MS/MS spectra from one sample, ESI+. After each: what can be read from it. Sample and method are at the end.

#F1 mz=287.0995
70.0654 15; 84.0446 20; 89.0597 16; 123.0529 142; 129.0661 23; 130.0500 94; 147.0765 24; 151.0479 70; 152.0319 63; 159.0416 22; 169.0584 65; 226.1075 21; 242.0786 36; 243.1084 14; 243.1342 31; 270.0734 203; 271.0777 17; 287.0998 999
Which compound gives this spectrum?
Phenylacetylglutamine, NC(=O)CCC(NC(=O)Cc1ccccc1)C(=O)O; C13H16N2O4, [M+Na]+. No standard was run. Class: Carboxylic acids and derivatives. RT = 1.5 min.
Annotated peaks: m/z 70.0654 C4H8N+ | m/z 84.0446 C4H6NO+ | m/z 89.0597 C4H9O2+ | m/z 123.0529 C4H8N2NaO+ | m/z 129.0661 C5H9N2O2+ | m/z 130.0500 C5H8NO3+ | m/z 147.0765 C5H11N2O3+ | m/z 151.0479 C5H8N2NaO2+ | m/z 152.0319 C5H7NNaO3+ | m/z 159.0416 C8H8NaO2+ | m/z 169.0584 C5H10N2NaO3+ | m/z 242.0786 C12H13NNaO3+ (CH3NO lost) | m/z 270.0734 C13H13NNaO4+ (NH3 lost) | m/z 287.0998 C13H16N2NaO4+ (precursor)
Ranked candidates for C13H16N2O4 [M+Na]+: Phenylacetylglutamine, NC(=O)CCC(NC(=O)Cc1ccccc1)C(=O)O 91% | none of these 9%

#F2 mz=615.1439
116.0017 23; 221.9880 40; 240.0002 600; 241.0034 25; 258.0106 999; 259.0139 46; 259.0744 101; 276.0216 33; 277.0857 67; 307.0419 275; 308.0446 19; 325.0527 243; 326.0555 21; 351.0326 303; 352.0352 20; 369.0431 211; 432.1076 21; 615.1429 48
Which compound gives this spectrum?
No confident match or formula. RT = 1.5 min

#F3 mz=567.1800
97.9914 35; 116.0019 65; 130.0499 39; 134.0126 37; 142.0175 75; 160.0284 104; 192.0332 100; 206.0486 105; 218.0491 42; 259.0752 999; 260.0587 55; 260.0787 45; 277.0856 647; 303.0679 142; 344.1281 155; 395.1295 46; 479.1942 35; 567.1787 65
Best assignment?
Unassigned. RT = 1.6 min

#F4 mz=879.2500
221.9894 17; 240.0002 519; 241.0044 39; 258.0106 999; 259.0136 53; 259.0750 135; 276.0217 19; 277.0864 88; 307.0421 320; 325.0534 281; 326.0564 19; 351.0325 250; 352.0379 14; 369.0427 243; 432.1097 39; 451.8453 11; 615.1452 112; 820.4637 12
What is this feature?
Unassigned. RT = 1.6 min

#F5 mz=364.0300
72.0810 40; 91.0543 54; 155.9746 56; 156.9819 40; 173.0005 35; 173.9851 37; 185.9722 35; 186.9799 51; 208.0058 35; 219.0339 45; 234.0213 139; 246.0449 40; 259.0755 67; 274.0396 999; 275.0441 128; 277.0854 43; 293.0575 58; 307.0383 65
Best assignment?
Unknown. RT = 1.6 min

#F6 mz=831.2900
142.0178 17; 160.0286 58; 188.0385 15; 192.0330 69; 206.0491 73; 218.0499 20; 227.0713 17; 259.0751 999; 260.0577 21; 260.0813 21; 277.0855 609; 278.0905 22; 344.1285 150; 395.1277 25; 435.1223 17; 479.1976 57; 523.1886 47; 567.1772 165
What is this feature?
Unassigned. RT = 1.6 min

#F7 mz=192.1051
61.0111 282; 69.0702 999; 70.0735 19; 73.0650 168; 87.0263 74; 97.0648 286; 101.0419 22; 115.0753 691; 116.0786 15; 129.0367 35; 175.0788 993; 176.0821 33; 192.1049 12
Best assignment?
The ion is C8H18NO2S+. RT = 1.6 min.
Annotated peaks: m/z 61.0111 C2H5S+ | m/z 69.0702 C5H9+ | m/z 73.0650 C4H9O+ | m/z 87.0263 C4H7S+ | m/z 97.0648 C6H9O+ (C2H9NOS lost) | m/z 115.0753 C6H11O2+ (C2H7NS lost) | m/z 175.0788 C8H15O2S+ (NH3 lost) | m/z 192.1049 C8H18NO2S+ (precursor)

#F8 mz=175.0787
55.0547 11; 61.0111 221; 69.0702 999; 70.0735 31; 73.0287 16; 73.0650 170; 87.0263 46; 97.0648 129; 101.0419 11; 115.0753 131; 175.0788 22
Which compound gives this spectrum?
The ion is C8H15O2S+. RT = 1.6 min.
Annotated peaks: m/z 61.0111 C2H5S+ | m/z 69.0702 C5H9+ | m/z 73.0650 C4H9O+ | m/z 87.0263 C4H7S+ (C4H8O2 lost) | m/z 97.0648 C6H9O+ (C2H6OS lost) | m/z 115.0753 C6H11O2+ (C2H4S lost) | m/z 175.0788 C8H15O2S+ (precursor)

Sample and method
Organism: Homo sapiens
Mass spectrometer: Q Exactive
Study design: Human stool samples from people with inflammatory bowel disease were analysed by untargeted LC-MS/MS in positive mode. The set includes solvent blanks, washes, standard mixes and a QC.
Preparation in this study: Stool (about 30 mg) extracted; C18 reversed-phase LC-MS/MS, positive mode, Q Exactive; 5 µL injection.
Sample metadata: clinical group: inflammatory bowel disease; method: C18 reversed-phase, positive mode, Q Exactive; material: feces
Study: SEED - Hyperbaric
Repository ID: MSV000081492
